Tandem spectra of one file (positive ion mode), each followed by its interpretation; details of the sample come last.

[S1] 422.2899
(57.0707 87) <C4H9+>
(59.0612 819)
(60.0646 32)
(67.0550 43) <C5H7+>
(69.0706 69) <C5H9+>
(71.0862 165) <C5H11+>
(83.0860 40) <C6H11+>
(89.0602 29)
(109.1015 407) <C8H13+>
(110.1048 25)
(112.0998 28)
(113.0964 28)
(114.9352 51)
(127.1119 999) <C8H15O+>
(128.1152 65)
(149.0233 595) <C8H5O3+>
(150.0264 33)
(174.0086 71)
Best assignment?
Composition C24H40NO5+; not identified further. RT 91 s.
Ranked candidates for C24H36O5 [M+NH4]+: CCCCC(CC)COC(=O)c1ccccc1C(=O)OCC(CC)CCC(C)=O (in silico) 0.11; not listed 0.89

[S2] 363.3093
(57.0707 288) <C4H9+>
(67.0550 134) <C5H7+>
(69.0707 75) <C5H9+>
(71.0863 246) <C5H11+>
(81.0704 175) <C6H9+>
(85.1017 136) <C6H13+>
(89.0602 999)
(95.0861 160) <C7H11+>
(109.1014 112) <C8H13+>
(127.1119 81) <C8H15O+>
(133.0860 348)
(151.0962 120) <C6H15O4+>
(177.1124 94)
(195.1225 452) <C8H19O5+>
(201.1485 264)
(279.2323 189) <C18H31O2+>
(293.2474 87) <C19H33O2+>
(363.3102 138) <C20H43O5+ (precursor)>
Best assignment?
Composition C20H43O5+; not identified further. Likely class: Organooxygen compounds. RT 101 s.

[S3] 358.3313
(57.0707 421) <C4H9+>
(59.0612 377)
(67.0551 99) <C5H7+>
(70.0659 607)
(71.0861 303) <C5H11+>
(85.1017 106) <C6H13+>
(88.0763 999)
(95.0859 79) <C7H11+>
(102.0917 329)
(103.0757 91) <C5H11O2+>
(106.0866 778)
(143.0815 216)
(160.0601 113)
(171.1381 932) <C10H19O2+>
(247.0934 90)
(313.0026 80)
(317.1791 259)
(340.3581 586)
Identity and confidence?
Composition C21H44NO3+; not identified further. RT 124 s.

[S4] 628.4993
(57.0708 85) <C4H9+>
(59.0612 69)
(71.0862 90) <C5H11+>
(73.0657 48) <C4H9O+>
(85.1017 66) <C6H13+>
(87.0445 53) <C4H7O2+>
(88.1127 290)
(89.0603 999) <C4H9O2+>
(89.1160 66)
(133.0860 502) <C6H13O3+>
(177.1122 163) <C8H17O4+>
(219.1733 55)
(221.1393 32)
(415.2541 389) <C18H39O10+>
(416.2556 58)
(611.4754 124) <C32H67O10+>
(612.4779 29)
(628.4999 254) <C32H70NO10+ (precursor)>
Annotation?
Tentative composition C32H70NO10+. RT 125 s.

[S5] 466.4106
(57.0707 332) <C4H9+>
(59.0612 142)
(67.0549 30)
(71.0862 70) <C5H11+>
(74.0971 283)
(75.1003 49)
(85.1017 29)
(89.0602 293)
(105.0339 999) <C7H5O+>
(109.1016 83) <C8H13+>
(127.1119 158) <C8H15O+>
(133.0861 152)
(239.1492 67) <C10H23O6+>
(305.1743 746)
(306.1778 106)
(327.2527 142)
(449.3823 179) <C25H53O6+>
(450.3892 28)
Annotation?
Composition C25H56NO6+; not identified further. RT 170 s.

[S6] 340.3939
(57.0706 24) <C4H9+>
(58.0659 9) <C3H8N+>
(60.0816 111) <C3H10N+>
(69.0704 9) <C5H9+>
(71.0860 12) <C5H11+>
(81.0703 7)
(91.9365 5)
(95.0860 6)
(103.0756 5)
(122.0023 6)
(302.2340 5)
(328.8684 5)
(340.3934 999) <C23H50N+ (precursor)>
Annotation?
Composition C23H50N+; not identified further. RT 177 s.
Ranked candidates for C23H50N [M]+: Eicosyltrimethylammonium, CCCCCCCCCCCCCCCCCCCC[N+](C)(C)C 0.30; CC(C)CCCC(C)CCCC(C)CCCC(C)CC[N+](C)(C)C 0.04; not listed 0.66

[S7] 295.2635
(67.0550 428) <C5H7+>
(69.0706 692) <C5H9+>
(81.0705 999) <C6H9+>
(83.0862 701) <C6H11+>
(93.0704 308) <C7H9+>
(95.0860 778) <C7H11+>
(97.1016 458) <C7H13+>
(105.0703 217) <C8H9+>
(107.0860 313) <C8H11+>
(109.1016 542) <C8H13+>
(119.0859 302) <C9H11+>
(121.1012 345) <C9H13+>
(133.1011 297) <C10H13+>
(135.1171 223) <C10H15+>
(161.1326 219) <C12H17+>
(163.1482 224) <C12H19+>
(245.2260 666) <C18H29+>
(263.2363 662) <C18H31O+>
Annotation?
Composition C19H35O2+; not identified further. RT 201 s.

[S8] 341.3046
(57.0345 137) <C3H5O+>
(57.0707 304) <C4H9+>
(59.0612 46)
(67.0551 29) <C5H7+>
(69.0706 82) <C5H9+>
(71.0862 402) <C5H11+>
(81.0708 150) <C6H9+>
(83.0863 69) <C6H11+>
(85.1021 194) <C6H13+>
(95.0860 278) <C7H11+>
(97.1020 76) <C7H13+>
(109.1019 61) <C8H13+>
(123.1173 44) <C9H15+>
(225.9228 34)
(289.8718 41)
(299.2604 72) <C18H35O3+>
(301.1427 141)
(341.3050 999) <C21H41O3+ (precursor)>
What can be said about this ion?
Composition C21H41O3+; not identified further. Likely class: Glycerolipids. RT 210 s.

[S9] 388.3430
(55.0549 23)
(57.0707 97) <C4H9+>
(71.0862 256) <C5H11+>
(83.0498 75) <C5H7O+>
(101.0602 576) <C5H9O2+>
(111.0444 600) <C6H7O2+>
(112.0477 26)
(129.0548 999) <C6H9O3+>
(130.0580 38)
(147.0651 855) <C6H11O4+>
(148.0686 35)
(241.1797 93)
(259.1901 124) <C14H27O4+>
(371.3156 44) <C22H43O4+>
What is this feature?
Best structure, with high confidence: Di(2-ethylhexyl) adipate, CCCCC(CC)COC(=O)CCCCC(=O)OCC(CC)CCCC (C22H42O4, [M+NH4]+). RT 218 s.
Ranked candidates for C22H42O4 [M+NH4]+: Di(2-ethylhexyl) adipate, CCCCC(CC)COC(=O)CCCCC(=O)OCC(CC)CCCC 0.92; not listed 0.08

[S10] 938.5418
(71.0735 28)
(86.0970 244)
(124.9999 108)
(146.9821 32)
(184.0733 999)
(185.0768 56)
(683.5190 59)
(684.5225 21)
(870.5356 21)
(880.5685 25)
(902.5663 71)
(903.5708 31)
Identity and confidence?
Unknown. RT 270 s.

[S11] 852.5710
(60.0814 23)
(67.0549 22)
(71.0736 34)
(81.0707 23)
(86.0970 425) <C5H12N+>
(87.1006 21)
(125.0000 114)
(146.9817 86) <C2H5NaO4P+>
(184.0733 999)
(185.0775 69)
(198.0887 30)
(219.1756 21)
(345.2415 23)
(669.5065 731)
(670.5113 187)
(793.5023 338) <C42H75NaO10P+>
(794.4955 79) <C41H74NNaO10P+>
(852.5727 477) <C45H84NNaO10P+ (precursor)>
Which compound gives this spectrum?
Composition C45H84NNaO10P+; not identified further. RT 273 s.

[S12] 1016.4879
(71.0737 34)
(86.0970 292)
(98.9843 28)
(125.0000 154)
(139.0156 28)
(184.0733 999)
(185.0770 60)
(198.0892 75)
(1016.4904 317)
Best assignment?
Unassigned. RT 292 s.

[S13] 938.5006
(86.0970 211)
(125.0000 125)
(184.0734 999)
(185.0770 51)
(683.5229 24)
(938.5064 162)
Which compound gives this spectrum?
No confident match or formula. RT 297 s.

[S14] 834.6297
(60.0816 33)
(86.0970 169) <C5H12N+>
(124.9999 89) <C2H6O4P+>
(184.0732 999)
(185.0767 34)
(776.5789 112)
(777.5820 39)
What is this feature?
Likely formula C49H88NO7P ([M+H]+, ion C49H89NO7P+). RT 339 s.

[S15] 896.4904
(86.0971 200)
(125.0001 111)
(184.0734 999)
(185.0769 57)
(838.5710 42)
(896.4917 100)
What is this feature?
No annotation. RT 353 s.

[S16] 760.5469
(57.0707 107) <C4H9+>
(59.0612 86)
(67.0550 192) <C5H7+>
(69.0708 119) <C5H9+>
(71.0864 137) <C5H11+>
(81.0705 249) <C6H9+>
(83.0861 73) <C6H11+>
(86.0970 189) <C5H12N+>
(93.0703 85) <C7H9+>
(95.0861 245) <C7H11+>
(109.1015 123) <C8H13+>
(125.0000 115) <C2H6O4P+>
(184.0736 999)
(185.0769 227)
(186.0781 134)
(601.5205 163) <C39H69O4+>
(619.5289 446) <C39H71O5+>
(620.5306 173)
What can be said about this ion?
Composition C41H79NO9P+; not identified further. Likely class: Glycerophospholipids. RT 392 s.

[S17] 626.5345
(55.0551 197) <C4H7+>
(57.0706 266) <C4H9+>
(67.0550 643) <C5H7+>
(69.0707 569) <C5H9+>
(71.0861 229) <C5H11+>
(81.0705 688) <C6H9+>
(83.0862 532) <C6H11+>
(93.0704 278) <C7H9+>
(95.0861 785) <C7H11+>
(97.1018 383) <C7H13+>
(107.0859 263) <C8H11+>
(109.1014 385) <C8H13+>
(121.1015 304) <C9H13+>
(311.2586 297) <C19H35O3+>
(327.2530 341) <C19H35O4+>
(339.2895 999) <C21H39O3+>
(573.4895 312) <C37H65O4+>
(591.5005 460) <C37H67O5+>
Which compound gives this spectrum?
Tentative composition C37H72NO6+. RT 410 s.

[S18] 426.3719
(81.0705 89) <C6H9+>
(88.1127 55) <C5H14N+>
(95.0861 118) <C7H11+>
(105.0703 63) <C8H9+>
(107.0859 90) <C8H11+>
(109.1015 71) <C8H13+>
(121.1013 82) <C9H13+>
(133.1013 63) <C10H13+>
(145.1013 83) <C11H13+>
(147.1167 86) <C11H15+>
(159.1169 139) <C12H15+>
(161.1323 85) <C12H17+>
(173.1324 82) <C13H17+>
(213.1637 53) <C16H21+>
(367.3362 333) <C27H43+>
(368.3397 77)
(384.3628 165) <C27H46N+>
(426.3730 999) <C29H48NO+ (precursor)>
What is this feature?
Tentative composition C29H48NO+. Likely class: Steroids and steroid derivatives. RT 423 s.
Ranked candidates: CC(=O)NC1CCC2(C)C(=CC=C3C2CCC2(C)C3CCC2C(C)CCCC(C)C)C1 as [M+H]+ 0.07; CC(=O)NC1CC2C3CCC(C(C)CCCC(C)C)C3(C)CCC2C2(C)CCC(O)CC12O as [M+H-2H2O]+ 0.04; not listed 0.89

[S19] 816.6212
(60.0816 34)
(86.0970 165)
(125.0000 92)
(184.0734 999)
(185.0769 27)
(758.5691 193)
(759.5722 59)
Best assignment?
No confident match or formula. RT 442 s.

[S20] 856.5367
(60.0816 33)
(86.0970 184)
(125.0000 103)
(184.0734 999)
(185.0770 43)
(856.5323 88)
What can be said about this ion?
No confident match or formula. RT 490 s.

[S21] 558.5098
(57.0343 88) <C3H5O+>
(57.0707 486) <C4H9+>
(59.0612 234)
(67.0550 135) <C5H7+>
(69.0706 216) <C5H9+>
(71.0863 503) <C5H11+>
(81.0706 267) <C6H9+>
(83.0863 189) <C6H11+>
(85.1018 294) <C6H13+>
(88.1127 314)
(95.0862 423) <C7H11+>
(97.1018 141) <C7H13+>
(109.1014 183) <C8H13+>
(285.2423 999) <C17H33O3+>
(313.2737 899) <C19H37O3+>
(314.2779 87)
(523.4722 858) <C33H63O4+>
(524.4771 235)
Annotation?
Composition C33H68NO5+; not identified further. Likely class: Glycerolipids. RT 607 s.

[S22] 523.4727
(57.0707 411) <C4H9+>
(59.0612 69)
(67.0549 174) <C5H7+>
(69.0707 203) <C5H9+>
(71.0863 403) <C5H11+>
(74.0971 72)
(81.0706 190) <C6H9+>
(83.0863 50) <C6H11+>
(85.1020 209) <C6H13+>
(88.1130 44)
(89.0603 57)
(91.9370 77)
(95.0860 424) <C7H11+>
(109.1016 88) <C8H13+>
(111.1169 45) <C8H15+>
(193.9184 44)
(472.2024 47)
(523.4723 999) <C33H63O4+ (precursor)>
Identity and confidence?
Likely formula C33H64O5 ([M+H-H2O]+, ion C33H63O4+). Likely class: Glycerolipids. RT 609 s.

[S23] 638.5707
(56.0827 38)
(59.0613 334)
(69.0707 47) <C5H9+>
(71.0863 60) <C5H11+>
(73.0506 35)
(74.0972 170)
(81.0705 72) <C6H9+>
(88.1127 999)
(89.1159 61)
(95.0862 91) <C7H11+>
(102.1285 60)
(184.0741 89)
(191.1952 40)
(201.0043 42)
(404.3016 43)
(410.2025 176)
What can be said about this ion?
Composition C39H76NO5+; not identified further. RT 629 s.

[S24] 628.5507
(57.0707 313) <C4H9+>
(67.0550 129) <C5H7+>
(69.0706 120) <C5H9+>
(71.0499 420) <C4H7O+>
(71.0862 389) <C5H11+>
(81.0705 216) <C6H9+>
(83.0861 131) <C6H11+>
(85.1018 246) <C6H13+>
(95.0860 357) <C7H11+>
(109.1015 196) <C8H13+>
(211.2058 110) <C14H27O+>
(262.2524 109) <C18H32N+>
(355.2840 999) <C21H39O4+>
(356.2875 135)
(383.3155 665) <C23H43O4+>
(384.3185 99)
(523.4724 562) <C33H63O4+>
(524.4758 113)
Best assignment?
Likely formula C37H70O6 ([M+NH4]+, ion C37H74NO6+). Likely class: Glycerolipids. RT 667 s.

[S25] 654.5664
(57.0707 158) <C4H9+>
(67.0550 198) <C5H7+>
(69.0706 240) <C5H9+>
(71.0499 455) <C4H7O+>
(71.0863 194) <C5H11+>
(81.0705 320) <C6H9+>
(83.0862 230) <C6H11+>
(95.0861 382) <C7H11+>
(97.1017 152) <C7H13+>
(109.1016 146) <C8H13+>
(121.1014 138) <C9H13+>
(355.2841 144) <C21H39O4+>
(381.2999 999) <C23H41O4+>
(382.3038 145)
(383.3155 615) <C23H43O4+>
(409.3311 210) <C25H45O4+>
(549.4880 572) <C35H65O4+>
(550.4917 150)
Best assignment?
Likely formula C39H72O6 ([M+NH4]+, ion C39H76NO6+). Likely class: Glycerolipids. RT 668 s.

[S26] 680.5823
(57.0707 131) <C4H9+>
(67.0550 421) <C5H7+>
(69.0706 170) <C5H9+>
(71.0499 453) <C4H7O+>
(71.0862 205) <C5H11+>
(81.0705 529) <C6H9+>
(83.0862 184) <C6H11+>
(88.1126 572)
(93.0704 127) <C7H9+>
(95.0860 502) <C7H11+>
(109.1016 248) <C8H13+>
(123.1171 130) <C9H15+>
(263.2368 116) <C18H31O+>
(383.3154 747) <C23H43O4+>
(407.3156 999) <C25H43O4+>
(408.3188 155)
(575.5036 534) <C37H67O4+>
(576.5065 138)
Annotation?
Composition C41H78NO6+; not identified further. RT 672 s.

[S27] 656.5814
(57.0707 181) <C4H9+>
(67.0550 72) <C5H7+>
(69.0707 62) <C5H9+>
(71.0499 262) <C4H7O+>
(71.0862 238) <C5H11+>
(81.0705 128) <C6H9+>
(83.0862 101) <C6H11+>
(85.1018 152) <C6H13+>
(95.0860 192) <C7H11+>
(97.1017 59) <C7H13+>
(109.1016 110) <C8H13+>
(123.1170 42) <C9H15+>
(239.2368 60) <C16H31O+>
(383.3154 999) <C23H43O4+>
(384.3189 133)
(551.5037 315) <C35H67O4+>
(552.5060 72)
Best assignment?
Likely formula C39H74O6 ([M+NH4]+, ion C39H78NO6+). Likely class: Glycerolipids. RT 690 s.

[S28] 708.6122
(57.0707 221) <C4H9+>
(59.0612 302)
(67.0550 363) <C5H7+>
(69.0707 328) <C5H9+>
(71.0499 329) <C4H7O+>
(71.0863 504) <C5H11+>
(81.0706 659) <C6H9+>
(83.0862 315) <C6H11+>
(88.1127 337)
(95.0861 610) <C7H11+>
(97.1016 243) <C7H13+>
(99.0809 290) <C6H11O+>
(109.1015 342) <C8H13+>
(409.3312 999) <C25H45O4+>
(411.3477 579) <C25H47O4+>
(435.3472 608) <C27H47O4+>
(575.5043 404) <C37H67O4+>
(603.5356 332) <C39H71O4+>
What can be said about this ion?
Composition C43H82NO6+; not identified further. Likely class: Glycerolipids. RT 695 s.

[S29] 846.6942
(59.0612 950)
(67.0550 464) <C5H7+>
(69.0706 525) <C5H9+>
(71.0863 683) <C5H11+>
(81.0705 760) <C6H9+>
(83.0862 454) <C6H11+>
(85.1018 408) <C6H13+>
(95.0861 999) <C7H11+>
(97.1017 289) <C7H13+>
(109.1015 516) <C8H13+>
(184.0734 963)
(239.0947 267)
(285.2424 498) <C17H33O3+>
(313.2736 416) <C19H37O3+>
(495.4409 317) <C31H59O4+>
(523.4727 636) <C33H63O4+>
(573.4277 880) <C32H62O6P+>
(601.4594 886) <C34H66O6P+>
Best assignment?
Lipid: PC 40:0 (C48H96NO8P, [M+H]+). RT 698 s.

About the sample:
Source: Homo sapiens
Preparation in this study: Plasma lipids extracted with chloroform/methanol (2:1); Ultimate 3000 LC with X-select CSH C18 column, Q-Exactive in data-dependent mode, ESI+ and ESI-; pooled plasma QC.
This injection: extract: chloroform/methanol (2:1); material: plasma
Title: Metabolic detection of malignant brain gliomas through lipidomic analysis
Tags: Malignant brain gliomas, Lipidomics
